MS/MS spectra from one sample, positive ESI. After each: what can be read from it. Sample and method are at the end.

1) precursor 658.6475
(252.2685, 54) "C17H34N+",(264.2685, 440) "C18H34N+",(280.2997, 120) "C19H38N+",(282.2792, 83) "C18H36NO+",
(292.2998, 999) "C20H38N+",(310.3104, 205) "C20H40NO+",(527.5855, 21),(640.6390, 24),
(658.6484, 25) "C44H84NO2+ (precursor)"
Which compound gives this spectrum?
[M+H-H2O]+ of Cer 44:2;O2, C44H85NO3 (rule-based lipid annotation). Eluted at 3949 s.

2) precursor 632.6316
(252.2684, 127) "C17H34N+",(264.2684, 999) "C18H34N+",(282.2791, 202) "C18H36NO+",(292.2998, 169) "C20H38N+",
(310.3104, 30),(368.3885, 26),(614.6239, 21)
Best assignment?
ceramide; Cer 18:1;O2/24:0; C42H83NO3; [M+H-H2O]+. Double-bond positions are not determined. Eluted at 3955 s.

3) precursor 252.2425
(98.0963, 48) "C6H12N+",(113.1071, 20),(138.1277, 72) "C9H16N+",(140.1433, 999) "C9H18N+",
(153.1384, 476) "C9H17N2+ (loss of C6H13N)",(155.1540, 41) "C9H19N2+ (loss of C6H11N)",(180.1744, 124) "C12H22N+ (loss of C3H8N2)",(195.1852, 164) "C12H23N2+ (loss of C3H7N)",
(252.2439, 138) "C15H30N3+ (precursor)"
Identity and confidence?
Ion C15H30N3+, likely [M+H]+ of C15H29N3; structure open. Eluted at 3992 s.

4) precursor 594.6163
(239.2367, 606) "C16H31O+",(267.2680, 999) "C18H35O+",(282.3153, 254) "C19H40N+",(295.2994, 955) "C20H39O+",
(300.3257, 298) "C19H42NO+",(310.3465, 267) "C21H44N+",(323.3305, 524) "C22H43O+",(328.3571, 273) "C21H46NO+",
(356.3884, 191) "C23H50NO+",(576.6053, 806) "C39H78NO+ (loss of H2O)"
What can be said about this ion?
Ion C39H80NO2+, likely [M+H]+ of C39H79NO2; structure open. Eluted at 3995 s.

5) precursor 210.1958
(98.0963, 173) "C6H12N+",(113.1070, 91) "C6H13N2+ (loss of C6H11N)",(138.1275, 443) "C9H16N+ (loss of C3H8N2)",(148.1114, 35),
(149.1194, 33),(150.0910, 52),(150.1278, 46) "C10H16N+ (loss of C2H8N2)",(153.1382, 999) "C9H17N2+ (loss of C3H7N)",
(193.1695, 101) "C12H21N2+ (loss of NH3)",(210.1956, 199) "C12H24N3+ (precursor)"
Best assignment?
Ion C12H24N3+, likely [M+H]+ of C12H23N3; structure open. Eluted at 4000 s.

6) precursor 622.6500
(267.2681, 104) "C18H35O+",(268.3003, 13) "C18H38N+",(280.2996, 15) "C19H38N+",(298.3103, 46) "C19H40NO+",
(312.3258, 64) "C20H42NO+",(323.3306, 85) "C22H43O+",(354.3725, 29) "C23H48NO+",(368.3882, 18) "C24H50NO+",
(604.6389, 190) "C41H82NO+ (loss of H2O)",(622.6492, 999) "C41H84NO2+ (precursor)"
Best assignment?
Ion C41H84NO2+, likely [M+H]+ of C41H83NO2; structure open. Eluted at 4003 s.

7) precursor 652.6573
(266.2838, 206) "C18H36N+",(284.2944, 430) "C18H38NO+",(302.3046, 83) "C18H40NO2+",(324.3611, 46),
(328.3568, 92),(356.3884, 85),(368.3885, 219) "C24H50NO+",(616.6347, 64) "C42H82NO+ (loss of 2 H2O)",
(633.6713, 65),(634.6471, 999) "C42H84NO2+ (loss of H2O)"
Best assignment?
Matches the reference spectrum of Cer 42:0;O2: C42H85NO3, ion [M+H]+. Compound class: ceramide. Eluted at 4003 s.

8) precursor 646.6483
(95.0855, 23),(252.2683, 125) "C17H34N+",(264.2684, 999) "C18H34N+",(278.2838, 48) "C19H36N+",
(280.2996, 20),(282.2790, 161) "C18H36NO+",(292.2998, 176) "C20H38N+",(310.3102, 29),
(382.4043, 22)
Identity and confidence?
Fragments are those of a ceramide. Mass fits Cer 18:1;O2/25:0, C43H85NO3, as [M+H-H2O]+. Eluted at 4004 s.

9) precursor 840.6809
(95.0855, 243) "C7H11+",(97.1012, 199) "C7H13+",(109.1011, 171) "C8H13+",(121.1006, 53) "C9H13+",
(123.1167, 90) "C9H15+",(184.0730, 608) "C5H15NO4P+",(292.2994, 305) "C20H38N+",(377.3777, 86) "C26H49O+",
(390.2764, 239),(451.4141, 999) "C29H55O3+"
What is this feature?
Composition C49H95NO7P+; not identified further. Class: Glycerophospholipids. Eluted at 4032 s.

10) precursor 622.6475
(267.2680, 999) "C18H35O+",(295.2992, 44) "C20H39O+",(300.3257, 48) "C19H42NO+",(310.3102, 60) "C20H40NO+",
(323.3305, 878) "C22H43O+",(326.3777, 89) "C22H48N+",(356.3891, 46) "C23H50NO+",(366.3727, 85) "C24H48NO+",
(604.6384, 748) "C41H82NO+ (loss of H2O)",(622.6384, 429)
Identity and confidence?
Best ion formula, uncertain: C41H84NO2+. Eluted at 4065 s.

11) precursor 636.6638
(95.0856, 129) "C7H11+",(109.1009, 96) "C8H13+",(155.1175, 187),(282.3163, 101) "C19H40N+",
(312.3262, 167) "C20H42NO+",(338.3770, 183) "C23H48N+",(356.3868, 100) "C23H50NO+",(368.3891, 105) "C24H50NO+",
(590.6221, 556) "C40H80NO+ (loss of C2H6O)",(618.6527, 999) "C42H84NO+ (loss of H2O)"
Which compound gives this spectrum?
Ion C42H86NO2+; neutral C42H85NO2, RDBE 1; structure open. Eluted at 4075 s.

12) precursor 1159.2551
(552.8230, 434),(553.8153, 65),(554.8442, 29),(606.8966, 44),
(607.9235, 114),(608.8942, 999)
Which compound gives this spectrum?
No confident match or formula. Eluted at 4078 s.

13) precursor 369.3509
(95.0856, 303) "C7H11+",(109.1012, 386) "C8H13+",(121.1011, 163) "C9H13+",(123.1168, 192) "C9H15+",
(135.1167, 354) "C10H15+",(147.1167, 585) "C11H15+",(149.1323, 241) "C11H17+",(161.1323, 516) "C12H17+",
(175.1478, 216) "C13H19+",(369.3524, 999) "C27H45+ (precursor)"
What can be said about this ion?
Composition C27H45+; not identified further. Class: Steroids and steroid derivatives. Eluted at 4096 s.

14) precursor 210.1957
(96.0808, 57) "C6H10N+",(98.0965, 159) "C6H12N+",(113.1073, 111) "C6H13N2+ (loss of C6H11N)",(138.1276, 448) "C9H16N+ (loss of C3H8N2)",
(148.1122, 40),(150.0912, 58),(150.1273, 48) "C10H16N+ (loss of C2H8N2)",(153.1385, 999) "C9H17N2+ (loss of C3H7N)",
(193.1694, 74) "C12H21N2+ (loss of NH3)",(210.1953, 180) "C12H24N3+ (precursor)"
Best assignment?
Ion C12H24N3+, likely [M+H]+ of C12H23N3; structure open. Eluted at 4123 s.

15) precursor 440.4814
(254.2839, 23),(282.3151, 21),(310.3465, 703) "C21H44N+",(311.3547, 79),
(312.3622, 333) "C21H46N+",(328.3571, 999) "C21H46NO+",(396.4561, 34),(440.4820, 844) "C29H62NO+ (precursor)"
Best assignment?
Composition C29H62NO+; not identified further. Eluted at 4127 s.

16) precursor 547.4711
(95.0856, 491) "C7H11+",(97.1012, 318) "C7H13+",(109.1012, 335) "C8H13+",(121.1011, 452) "C9H13+",
(123.1168, 233) "C9H15+",(135.1167, 421) "C10H15+",(149.1322, 209) "C11H17+",(237.2209, 298) "C16H29O+",
(250.2526, 310),(547.4711, 999) "C35H63O4+ (precursor)"
Identity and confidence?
Ion C35H63O4+, likely [M+H-H2O]+ of C35H64O5; structure open. Class: Glycerolipids. Eluted at 4143 s.

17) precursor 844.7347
(95.0855, 292) "C7H11+",(97.1012, 120) "C7H13+",(109.1012, 194) "C8H13+",(121.1010, 203) "C9H13+",
(123.1167, 150) "C9H15+",(135.1167, 183) "C10H15+",(184.0730, 636),(237.2209, 242) "C16H29O+",
(547.4711, 725) "C35H63O4+",(573.4865, 999) "C37H65O4+"
What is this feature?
Lipid: TG 50:4 (C53H94O6, [M+NH4]+). Only the total of carbons and double bonds is known. Eluted at 4152 s.

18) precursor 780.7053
(95.0856, 503) "C7H11+",(97.1012, 212) "C7H13+",(109.1012, 435) "C8H13+",(123.1168, 272) "C9H15+",
(481.4242, 365) "C30H57O4+",(507.4401, 448) "C32H59O4+",(509.4554, 999) "C32H61O4+",(521.4559, 693) "C33H61O4+",
(535.4711, 867) "C34H63O4+",(549.4865, 364) "C35H65O4+"
Which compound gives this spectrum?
triacylglycerol; TG 45:1; C48H90O6; [M+NH4]+. Eluted at 4158 s.

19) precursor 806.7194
(95.0856, 285) "C7H11+",(97.1011, 185) "C7H13+",(109.1012, 218) "C8H13+",(184.0732, 218),
(507.4406, 480) "C32H59O4+",(521.4563, 376) "C33H61O4+",(535.4708, 999) "C34H63O4+",(547.4713, 342) "C35H63O4+",
(561.4868, 349) "C36H65O4+",(575.5033, 178) "C37H67O4+"
Best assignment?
triacylglycerol; TG 47:2; C50H92O6; [M+NH4]+. Eluted at 4165 s.

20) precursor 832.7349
(95.0856, 311) "C7H11+",(109.1011, 243) "C8H13+",(121.1010, 259) "C9H13+",(135.1167, 211) "C10H15+",
(184.0730, 428),(533.4551, 438) "C34H61O4+",(535.4713, 274) "C34H63O4+",(547.4704, 448) "C35H63O4+",
(561.4868, 999) "C36H65O4+",(575.5017, 278) "C37H67O4+"
What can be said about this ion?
triacylglycerol; TG 49:3; C52H94O6; [M+NH4]+. Eluted at 4175 s.

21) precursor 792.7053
(95.0855, 198) "C7H11+",(109.1011, 113) "C8H13+",(123.1169, 107) "C9H15+",(184.0731, 572),
(211.2062, 100) "C14H27O+",(239.2364, 114) "C16H31O+",(519.4393, 439) "C33H59O4+",(523.4707, 999) "C33H63O4+",
(547.4697, 318) "C35H63O4+",(551.5040, 237) "C35H67O4+"
What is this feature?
[M+NH4]+ of TG 46:2, C49H90O6 (rule-based lipid annotation). Eluted at 4179 s.

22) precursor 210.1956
(96.0807, 68) "C6H10N+",(98.0965, 180) "C6H12N+",(113.1072, 97) "C6H13N2+ (loss of C6H11N)",(138.1276, 360) "C9H16N+ (loss of C3H8N2)",
(148.1120, 47),(150.0910, 54),(150.1275, 72) "C10H16N+ (loss of C2H8N2)",(153.1384, 999) "C9H17N2+ (loss of C3H7N)",
(168.1384, 44),(193.1697, 99) "C12H21N2+ (loss of NH3)"
Identity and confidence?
Ion C12H24N3+, likely [M+H]+ of C12H23N3; structure open. Eluted at 4187 s.

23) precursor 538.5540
(254.2840, 123) "C17H36N+",(268.2997, 98) "C18H38N+",(282.3153, 125) "C19H40N+",(296.3308, 102) "C20H42N+",
(492.5492, 999) "C34H70N+ (loss of CH2O2)"
What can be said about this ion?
Ion C35H72NO2+, likely [M+H]+ of C35H71NO2; structure open. Class: Carboxylic acids and derivatives. Eluted at 4187 s.
Possible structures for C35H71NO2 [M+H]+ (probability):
CCCCCCCCCCCCCCCCCC(NCCCCCCCCCCCCCCCC)C(=O)O (in silico) 0.05
CCCCCCCCCCCCCCCCCCNC(CCCCCCCCCCCCCCC)C(=O)O (in silico) 0.04
CCCCCCCCCCCCCCCCCCC(NCCCCCCCCCCCCCCC)C(=O)O (in silico) 0.03
none of these 0.88

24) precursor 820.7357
(95.0855, 202) "C7H11+",(109.1011, 172) "C8H13+",(121.1011, 140) "C9H13+",(237.2208, 153) "C16H29O+",
(521.4556, 695) "C33H61O4+",(523.4709, 119) "C33H63O4+",(547.4710, 430) "C35H63O4+",(549.4865, 999) "C35H65O4+",
(575.5018, 479) "C37H67O4+",(577.5177, 132) "C37H69O4+"
Annotation?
triacylglycerol; TG 48:2; C51H94O6; [M+NH4]+. Eluted at 4199 s.

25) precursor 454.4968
(101.0961, 95) "C6H13O+",(254.2839, 149) "C17H36N+",(272.2945, 89) "C17H38NO+",(282.3152, 302) "C19H40N+",
(284.3308, 594) "C19H42N+",(300.3257, 999) "C19H42NO+",(310.3463, 128) "C21H44N+",(366.4091, 832) "C25H52N+ (loss of C5H12O)",
(384.4197, 579) "C25H54NO+ (loss of C5H10)",(454.4973, 623) "C30H64NO+ (precursor)"
Best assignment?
Composition C30H64NO+; not identified further. Eluted at 4200 s.

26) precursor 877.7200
(95.0856, 26) "C7H11+",(573.4864, 75),(575.5021, 119),(595.4684, 105),
(597.4844, 124),(601.5187, 69),(621.4828, 26) "C39H66NaO4+",(623.4996, 97),
(821.6932, 76) "C52H94NaO5+ (loss of C3H4O)",(877.7237, 999) "C55H98NaO6+ (precursor)"
Annotation?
Ion C55H98NaO6+, likely [M+Na]+ of C55H98O6; structure open. Class: Glycerolipids. Eluted at 4212 s.

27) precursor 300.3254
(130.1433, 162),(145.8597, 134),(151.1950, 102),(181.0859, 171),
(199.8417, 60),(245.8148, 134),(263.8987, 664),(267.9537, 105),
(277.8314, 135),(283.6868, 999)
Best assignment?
Unassigned. Eluted at 4215 s.

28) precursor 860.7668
(95.0855, 342) "C7H11+",(97.1011, 196) "C7H13+",(109.1011, 244) "C8H13+",(121.1010, 237) "C9H13+",
(135.1167, 244) "C10H15+",(237.2210, 179) "C16H29O+",(561.4868, 999) "C36H65O4+",(563.5016, 203) "C36H67O4+",
(575.5018, 708) "C37H67O4+",(589.5181, 778) "C38H69O4+"
Annotation?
Level 3: TG 51:3 | C54H98O6 | [M+NH4]+. Eluted at 4221 s.

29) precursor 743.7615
(95.0856, 688) "C7H11+",(97.1013, 426) "C7H13+",(109.1012, 999) "C8H13+",(111.1169, 405) "C8H15+",
(113.0598, 461) "C6H9O2+",(123.1169, 874) "C9H15+",(137.0960, 310) "C9H13O+",(137.1324, 555) "C10H17+",
(151.1481, 390) "C11H19+",(155.1066, 320) "C9H15O2+"
Identity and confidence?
Best formula C51H98O2 as [M+H]+; not identified further. Eluted at 4225 s.

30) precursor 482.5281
(244.2633, 216) "C15H34NO+",(254.2841, 34),(282.3154, 34),(310.3465, 642) "C21H44N+",
(311.3548, 32),(312.3623, 392) "C21H46N+",(328.3571, 999) "C21H46NO+",(438.5025, 32),
(482.5290, 406) "C32H68NO+ (precursor)"
Best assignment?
Composition C32H68NO+; not identified further. Class: Organonitrogen compounds. Eluted at 4225 s.

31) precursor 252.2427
(98.0964, 40),(113.1074, 27),(138.1275, 63) "C9H16N+",(140.1432, 999) "C9H18N+",
(153.1383, 467) "C9H17N2+ (loss of C6H13N)",(155.1540, 52) "C9H19N2+ (loss of C6H11N)",(180.1744, 125) "C12H22N+ (loss of C3H8N2)",(195.1851, 143) "C12H23N2+ (loss of C3H7N)",
(252.2435, 195) "C15H30N3+ (precursor)"
Best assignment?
Ion C15H30N3+, likely [M+H]+ of C15H29N3; structure open. Eluted at 4231 s.

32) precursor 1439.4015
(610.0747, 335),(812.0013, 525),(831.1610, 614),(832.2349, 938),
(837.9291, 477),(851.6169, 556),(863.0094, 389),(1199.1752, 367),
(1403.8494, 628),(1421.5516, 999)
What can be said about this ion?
Not annotated. Eluted at 4245 s.

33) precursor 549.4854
(95.0855, 464) "C7H11+",(97.1011, 241) "C7H13+",(109.1011, 302) "C8H13+",(111.1167, 115) "C8H15+",
(121.1010, 201) "C9H13+",(123.1167, 197) "C9H15+",(135.1166, 195) "C10H15+",(137.1322, 104) "C10H17+",
(237.2208, 121) "C16H29O+",(549.4864, 999) "C35H65O4+ (precursor)"
What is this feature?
Ion C35H65O4+, likely [M+H-H2O]+ of C35H66O5; structure open. Class: Glycerolipids. Eluted at 4249 s.

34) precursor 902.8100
(95.0855, 373) "C7H11+",(109.1011, 239) "C8H13+",(121.1010, 197) "C9H13+",(135.1168, 173) "C10H15+",
(265.2521, 192) "C18H33O+",(601.5175, 242) "C39H69O4+",(602.5208, 785),(603.5248, 999) "C38H69NO4+•",
(604.5363, 442),(605.5397, 467) "C38H71NO4+•"
Best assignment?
Composition C57H108NO6+; not identified further. Class: Glycerolipids. Eluted at 4251 s.

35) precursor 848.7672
(95.0855, 264) "C7H11+",(109.1012, 196) "C8H13+",(121.1010, 165) "C9H13+",(123.1167, 132) "C9H15+",
(135.1166, 149) "C10H15+",(313.2731, 165) "C19H37O3+",(549.4857, 731) "C35H65O4+",(551.5024, 367) "C35H67O4+",
(575.5018, 999) "C37H67O4+",(577.5176, 813) "C37H69O4+"
Which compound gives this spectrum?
[M+NH4]+ of TG 50:2, C53H98O6 (rule-based lipid annotation). Eluted at 4257 s.

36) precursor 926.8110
(95.0855, 343) "C7H11+",(109.1012, 265) "C8H13+",(121.1009, 209) "C9H13+",(184.0731, 999),
(602.5218, 327),(604.5342, 198),(627.5330, 209) "C41H71O4+",(628.5377, 491) "C41H72O4+•",
(629.5516, 187) "C41H73O4+",(630.5505, 372)
What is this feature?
Level 3: TG 56:5 | C59H104O6 | [M+NH4]+. Eluted at 4259 s.

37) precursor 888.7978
(95.0855, 235) "C7H11+",(97.1012, 126) "C7H13+",(109.1011, 145) "C8H13+",(121.1010, 131) "C9H13+",
(135.1166, 135) "C10H15+",(251.2365, 81) "C17H31O+",(265.2522, 206) "C18H33O+",(589.5180, 999) "C38H69O4+",
(591.5340, 96) "C38H71O4+",(603.5334, 439) "C39H71O4+"
Which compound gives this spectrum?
triacylglycerol; TG 53:3; C56H102O6; [M+NH4]+. Eluted at 4266 s.

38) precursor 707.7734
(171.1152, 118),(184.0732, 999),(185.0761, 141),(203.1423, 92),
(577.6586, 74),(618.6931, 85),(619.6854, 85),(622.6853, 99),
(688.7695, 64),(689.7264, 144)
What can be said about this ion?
Unassigned. Eluted at 4268 s.

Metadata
Species: Homo sapiens
Acquired on: LTQ Orbitrap Velos
Material: primary human airway epithelial cells
Method: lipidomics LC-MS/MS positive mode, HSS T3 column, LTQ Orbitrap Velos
Time: 24 h
Treatment: icMERS-CoV infection
Study: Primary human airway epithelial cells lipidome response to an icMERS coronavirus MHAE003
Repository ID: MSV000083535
